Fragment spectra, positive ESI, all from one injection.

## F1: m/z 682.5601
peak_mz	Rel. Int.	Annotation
252.268	12	C17H34N+
256.263	2
264.268	100	C18H34N+
266.283	1
282.278	12	C18H36NO+
490.497	2
502.497	3
504.513	5	C34H66NO+
520.507	4	C34H66NO2+
682.559	2	C40H76NO7+ (precursor)
Call: C40H76NO7+; most likely C40H77NO8 as [M+H-H2O]+. No structure assigned. Class: Sphingolipids. RT 53.7 min.

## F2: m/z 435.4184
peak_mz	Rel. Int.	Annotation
95.085	69	C7H11+
97.101	46	C7H13+
109.101	96	C8H13+
111.117	47	C8H15+
113.060	24	C6H9O2+
123.117	91	C9H15+
137.132	100	C10H17+
151.148	52	C11H19+
165.127	23	C11H17O+
165.163	32	C12H21+
179.179	31	C13H23+
183.137	58	C11H19O2+
417.408	41	C29H53O+
435.418	46	C29H55O2+ (precursor)
Call: The ion is C29H55O2+. RT 53.9 min.

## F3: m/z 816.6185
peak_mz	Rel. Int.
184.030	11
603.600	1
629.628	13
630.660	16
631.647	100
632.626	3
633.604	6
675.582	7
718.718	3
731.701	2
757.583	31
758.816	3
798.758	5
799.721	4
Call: No annotation. RT 54.1 min.

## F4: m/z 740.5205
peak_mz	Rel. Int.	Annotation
91.054	12	C7H7+
93.070	9	C7H9+
95.085	22	C7H11+
105.070	11	C8H9+
109.101	13	C8H13+
119.085	17	C9H11+
133.101	12	C10H13+
184.073	44	C5H15NO4P+
203.178	18	C15H23+
239.236	11	C16H31O+
313.273	100	C19H37O3+
330.278	10	C22H36NO+
367.283	9	C22H39O4+
599.501	81	C39H67O4+
Call: The ion is C41H75NO8P+. Class: Glycerophospholipids. RT 54.9 min.

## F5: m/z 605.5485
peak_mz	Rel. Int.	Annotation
93.070	17	C7H9+
95.085	100	C7H11+
97.101	48	C7H13+
107.085	16	C8H11+
109.101	68	C8H13+
111.116	24	C8H15+
121.101	41	C9H13+
123.116	27	C9H15+
135.116	34	C10H15+
137.132	12	C10H17+
149.132	15	C11H17+
247.241	8	C18H31+
265.252	14	C18H33O+
605.547	23	C39H73O4+ (precursor)
Call: C39H73O4+; most likely C39H74O5 as [M+H-H2O]+. No structure assigned. Class: Glycerolipids. RT 55.1 min.

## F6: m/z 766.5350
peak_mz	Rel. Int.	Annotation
91.054	6	C7H7+
93.070	5	C7H9+
95.085	12	C7H11+
105.070	5	C8H9+
109.101	7	C8H13+
119.085	6	C9H11+
121.101	6	C9H13+
131.085	6	C10H11+
133.101	5	C10H13+
184.073	94	C5H15NO4P+
203.179	5	C15H23+
239.236	4	C16H31O+
339.289	27	C21H39O3+
625.518	100	C41H69O4+
Call: The ion is C43H77NO8P+. Class: Glycerophospholipids. RT 55.3 min.

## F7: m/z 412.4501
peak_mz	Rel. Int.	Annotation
156.174	12	C10H22N+
160.169	1	C9H22NO+
184.205	2	C12H26N+
212.236	13	C14H30N+
216.231	1	C13H30NO+
240.268	13	C16H34N+
244.263	1	C15H34NO+
268.299	2	C18H38N+
296.330	12	C20H42N+
300.325	2	C19H42NO+
341.396	3
356.387	1	C23H50NO+
394.440	8	C27H56N+
412.450	100	C27H58NO+ (precursor)
Call: C27H58NO+; most likely C27H57NO as [M+H]+. No structure assigned. Class: Organonitrogen compounds. RT 55.3 min.

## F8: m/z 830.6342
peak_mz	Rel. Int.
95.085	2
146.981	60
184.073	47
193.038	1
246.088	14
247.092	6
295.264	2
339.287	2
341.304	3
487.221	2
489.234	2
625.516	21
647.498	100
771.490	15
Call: No confident match or formula. RT 56.2 min.

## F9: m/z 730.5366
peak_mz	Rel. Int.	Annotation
95.085	2
97.101	1
109.101	1
121.101	2
135.116	2
184.073	38	C5H15NO4P+
247.241	1
251.236	4	C17H31O+
265.251	4	C18H33O+
266.283	43	C18H36N+
294.278	1
325.272	1
339.288	2
589.517	100	C38H69O4+
Call: The ion is C40H77NO8P+. RT 56.4 min.

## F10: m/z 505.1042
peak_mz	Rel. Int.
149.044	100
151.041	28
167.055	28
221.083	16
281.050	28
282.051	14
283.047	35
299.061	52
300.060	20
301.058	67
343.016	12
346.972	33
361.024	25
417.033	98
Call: No confident match or formula. RT 56.4 min.

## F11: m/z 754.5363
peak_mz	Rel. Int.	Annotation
91.054	11	C7H7+
95.085	20	C7H11+
105.070	11	C8H9+
109.101	13	C8H13+
119.085	15	C9H11+
133.101	13	C10H13+
146.981	13
184.073	43	C5H15NO4P+
203.179	20	C15H23+
253.252	8	C17H33O+
327.288	100	C20H39O3+
330.278	11	C22H36NO+
571.523	10
613.518	83	C40H69O4+
Call: The ion is C42H77NO8P+. Class: Glycerophospholipids. RT 56.5 min.

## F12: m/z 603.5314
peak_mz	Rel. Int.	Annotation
93.070	14	C7H9+
95.085	77	C7H11+
97.101	44	C7H13+
107.085	15	C8H11+
109.101	53	C8H13+
111.117	23	C8H15+
121.101	50	C9H13+
123.117	22	C9H15+
135.116	49	C10H15+
149.132	24	C11H17+
163.148	11	C12H19+
247.241	20	C18H31+
265.252	51	C18H33O+
603.532	100	C39H71O4+ (precursor)
Call: C39H71O4+; most likely C39H72O5 as [M+H-H2O]+. No structure assigned. RT 57.5 min.

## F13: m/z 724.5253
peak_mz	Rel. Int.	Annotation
91.054	51	C7H7+
93.070	46	C7H9+
95.085	48	C7H11+
105.070	42	C8H9+
107.085	31	C8H11+
119.085	63	C9H11+
121.101	36	C9H13+
129.054	43	C6H9O3+
133.101	43	C10H13+
146.981	28
203.179	33	C15H23+
266.283	100	C18H36N+
361.272	57	C23H37O3+
364.260	44
Call: The ion is C41H75NO7P+. Class: Glycerophospholipids. RT 57.5 min.

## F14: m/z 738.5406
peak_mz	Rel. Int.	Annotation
91.054	47	C7H7+
93.070	45	C7H9+
95.085	45	C7H11+
105.070	39	C8H9+
107.085	32	C8H11+
119.085	59	C9H11+
121.101	36	C9H13+
129.054	44	C6H9O3+
133.101	41	C10H13+
184.073	29	C5H15NO4P+
203.178	33	C15H23+
280.299	100	C19H38N+
361.272	75	C23H37O3+
378.275	53
Call: The ion is C42H77NO7P+. Class: Glycerophospholipids. RT 57.7 min.

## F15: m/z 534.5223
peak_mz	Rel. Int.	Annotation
95.085	1
238.252	2
250.252	18	C17H32N+
252.268	13	C17H34N+
264.268	100	C18H34N+
268.263	3
270.279	2
278.284	3
282.279	21	C18H36NO+
516.513	2
534.522	2	C35H68NO2+ (precursor)
Call: Level 3: Cer 18:1;O2/17:0 | C35H69NO3 | [M+H-H2O]+. RT 58.4 min.

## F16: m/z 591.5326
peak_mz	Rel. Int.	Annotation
95.085	43	C7H11+
97.101	24	C7H13+
109.101	32	C8H13+
111.116	12	C8H15+
121.101	18	C9H13+
123.116	16	C9H15+
135.116	16	C10H15+
137.132	8	C10H17+
149.132	9	C11H17+
253.252	8	C17H33O+
265.252	15	C18H33O+
535.275	11
535.341	22
591.533	100	C38H71O4+ (precursor)
Call: C38H71O4+; most likely C38H72O5 as [M+H-H2O]+. No structure assigned. Class: Glycerolipids. RT 58.7 min.

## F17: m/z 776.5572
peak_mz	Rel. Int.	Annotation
91.054	7	C7H7+
93.070	7	C7H9+
95.085	6	C7H11+
105.070	6	C8H9+
107.085	5	C8H11+
119.085	6	C9H11+
131.085	5	C10H11+
133.101	5	C10H13+
184.073	100	C5H15NO4P+
185.076	22
186.077	8
294.314	14	C20H40N+
385.273	88
392.291	20
Call: The ion is C45H79NO7P+. Class: Glycerophospholipids. RT 59.3 min.

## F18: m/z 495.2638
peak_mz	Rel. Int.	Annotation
327.078	21	C18H16O4P+
328.082	3
383.140	71	C22H24O4P+
384.144	14
439.203	100	C26H32O4P+
440.207	24
495.265	58	C30H40O4P+ (precursor)
Call: The ion is C30H40O4P+. Class: Organic phosphoric acids and derivatives. RT 59.6 min.

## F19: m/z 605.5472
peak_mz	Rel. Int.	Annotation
95.085	12	C7H11+
97.101	8	C7H13+
109.101	9	C8H13+
111.117	5	C8H15+
121.101	5	C9H13+
123.117	5	C9H15+
135.117	4	C10H15+
137.132	3	C10H17+
149.132	3	C11H17+
151.148	2	C11H19+
247.241	4	C18H31+
265.252	11	C18H33O+
267.268	5	C18H35O+
605.548	100	C39H73O4+ (precursor)
Call: C39H73O4+; most likely C39H74O5 as [M+H-H2O]+. No structure assigned. RT 59.8 min.

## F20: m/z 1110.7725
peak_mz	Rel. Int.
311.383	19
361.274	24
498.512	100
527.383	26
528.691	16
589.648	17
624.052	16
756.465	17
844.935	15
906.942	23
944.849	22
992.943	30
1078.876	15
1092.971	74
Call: Unassigned. RT 60.1 min.

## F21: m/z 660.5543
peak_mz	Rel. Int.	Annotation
95.085	19	C7H11+
107.085	11	C8H11+
109.101	19	C8H13+
119.085	11	C9H11+
121.101	12	C9H13+
123.117	15	C9H15+
203.178	13	C15H23+
252.268	10	C17H34N+
264.268	100	C18H34N+
282.278	22	C18H36NO+
308.295	14	C20H38NO+
313.273	72	C19H37O3+
339.288	68	C21H39O3+
387.288	30	C25H39O3+
Call: The ion is C41H74NO5+. RT 60.3 min.

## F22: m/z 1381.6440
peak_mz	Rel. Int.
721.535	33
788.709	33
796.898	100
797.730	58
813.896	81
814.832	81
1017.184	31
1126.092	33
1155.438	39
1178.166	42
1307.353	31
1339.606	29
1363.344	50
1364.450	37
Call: No annotation. RT 60.5 min.

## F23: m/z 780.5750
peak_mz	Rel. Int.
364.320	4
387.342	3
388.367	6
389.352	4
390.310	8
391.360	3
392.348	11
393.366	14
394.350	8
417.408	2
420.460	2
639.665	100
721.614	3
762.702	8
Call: Not annotated. RT 60.6 min.

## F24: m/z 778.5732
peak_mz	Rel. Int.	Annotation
91.054	8	C7H7+
93.070	9	C7H9+
95.085	9	C7H11+
105.070	7	C8H9+
107.085	6	C8H11+
119.085	8	C9H11+
121.101	7	C9H13+
131.085	6	C10H11+
133.101	7	C10H13+
184.073	23	C5H15NO4P+
264.268	35	C18H34N+
294.315	16	C20H40N+
387.288	100	C25H39O3+
392.291	23
Call: The ion is C45H81NO7P+. Class: Glycerophospholipids. RT 60.8 min.

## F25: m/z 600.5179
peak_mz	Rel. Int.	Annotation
95.085	16	C7H11+
109.101	20	C8H13+
123.116	4	C9H15+
127.111	17	C8H15O+
183.174	24	C12H23O+
236.236	15	C16H30N+
262.252	14	C18H32N+
264.268	12	C18H34N+
309.278	4	C20H37O2+
355.283	13	C21H39O4+
383.315	100	C23H43O4+
411.345	6	C25H47O4+
439.377	51	C27H51O4+
467.408	5	C29H55O4+
Call: [M+NH4]+ of TG 32:0, C35H66O6 (rule-based lipid annotation). RT 60.9 min.

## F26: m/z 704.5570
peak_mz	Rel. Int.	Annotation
95.085	3
97.101	1
109.101	3
123.116	1
184.073	22	C5H15NO4P+
185.076	2
239.236	3
257.246	5	C16H33O2+
294.314	8	C20H40N+
313.273	100	C19H37O3+
341.304	3
392.291	14	C20H43NO4P+
Call: [M+H]+ of PE O-34:1, C39H78NO7P. RT 61.4 min.

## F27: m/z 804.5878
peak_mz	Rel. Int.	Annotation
91.054	3
93.070	3
107.085	2
119.085	3
125.000	2
131.085	2
164.008	3
184.073	100	C5H15NO4P+
185.076	19
186.077	8
322.346	8	C22H44N+
385.273	31
420.322	9
761.539	3
Call: The ion is C47H83NO7P+. Class: Glycerophospholipids. RT 61.7 min.

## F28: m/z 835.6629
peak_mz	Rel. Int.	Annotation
146.982	13	C2H5NaO4P+
184.073	13
185.077	1
612.607	2
630.617	2
652.598	100
653.610	3
776.592	41	C44H84NNaO6P+
777.600	1
835.669	7	C47H93N2NaO6P+ (precursor)
Call: C47H93N2NaO6P+; most likely C47H93N2O6P as [M+Na]+. No structure assigned. Class: Sphingolipids. RT 61.9 min.

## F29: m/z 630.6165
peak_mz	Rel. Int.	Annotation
252.283	1
264.266	52	C18H34N+
264.871	4
282.300	6
366.440	2
408.453	2
600.723	14
612.737	100
613.601	3
Call: Cer 18:1;O2/24:1, C42H81NO3, [M+H-H2O]+; ceramide by its class-specific fragments. RT 62.0 min.

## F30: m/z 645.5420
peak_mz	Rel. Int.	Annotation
95.085	10	C7H11+
119.085	9	C9H11+
121.101	7	C9H13+
133.101	9	C10H13+
175.147	16	C13H19+
185.132	9	C14H17+
189.163	26	C14H21+
203.179	38	C15H23+
259.241	20	C19H31+
269.226	49	C20H29+
287.236	100	C20H31O+
341.304	66	C21H41O3+
361.272	17	C23H37O3+
645.537	9	C41H73O5+ (precursor)
Call: C41H73O5+; most likely C41H72O5 as [M+H]+. No structure assigned. Class: Glycerolipids. RT 62.4 min.

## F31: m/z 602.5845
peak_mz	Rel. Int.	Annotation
95.085	2
109.101	1
121.101	2
135.116	1
224.236	11	C15H30N+
236.236	88	C16H30N+
250.252	7	C17H32N+
252.268	17	C17H34N+
254.247	18	C16H32NO+
264.268	100	C18H34N+
268.263	1
282.278	20	C18H36NO+
584.575	4
602.580	2	C40H76NO2+ (precursor)
Call: Level 3: Cer 40:2;O2 | C40H77NO3 | [M+H-H2O]+. Only the total of carbons and double bonds is known. RT 62.4 min.

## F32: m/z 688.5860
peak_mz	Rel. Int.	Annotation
95.085	26	C7H11+
97.101	11	C7H13+
109.101	20	C8H13+
121.101	16	C9H13+
123.116	15	C9H15+
131.085	13	C10H11+
133.101	12	C10H13+
159.116	11	C12H15+
201.163	14	C15H21+
313.251	28	C22H33O+
341.304	100	C21H41O3+
357.066	14
361.025	21
387.288	60	C25H39O3+
Call: Level 3: DG 18:0_22:5 | C43H74O5 | [M+NH4]+. RT 62.6 min.

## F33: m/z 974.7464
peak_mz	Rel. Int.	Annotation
106.896	3
106.934	3
121.102	3
184.073	6
224.979	4
252.267	13	C17H34N+
264.268	100	C18H34N+
266.988	13
282.278	14	C18H36NO+
536.757	3
632.633	11	C42H82NO2+
651.570	3
709.680	3
918.401	3
Call: C54H104NO13+; most likely C54H103NO13 as [M+H]+. No structure assigned. RT 62.8 min.
Possible structures for C54H103NO13 [M+H]+ (probability): CCCCCCCCCCCCCC=CC(O)C(COC1OC(CO)C(O)C(O)C1OC1OC(CO)C(O)C(O)C1O)NC(=O)CCCCCCCCCCCCCCCCCCCCCCC (13%); CCCCCCCCCCCCCC=CC(O)C(COC1OC(CO)C(O)C(OC2OC(CO)C(O)C(O)C2O)C1O)NC(=O)CCCCCCCCCCCCCCCCCCCCCCC (12%); none of these (75%)

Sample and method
Species: Homo sapiens
Mass spectrometer: LTQ Orbitrap Velos
Preparation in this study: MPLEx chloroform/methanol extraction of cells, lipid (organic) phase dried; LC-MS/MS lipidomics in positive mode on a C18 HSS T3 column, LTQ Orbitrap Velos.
Run details: time: 12 h; method: lipidomics LC-MS/MS, HSST3 column, positive mode; treatment: mock infection (control); material: primary lung fibroblasts
Dataset: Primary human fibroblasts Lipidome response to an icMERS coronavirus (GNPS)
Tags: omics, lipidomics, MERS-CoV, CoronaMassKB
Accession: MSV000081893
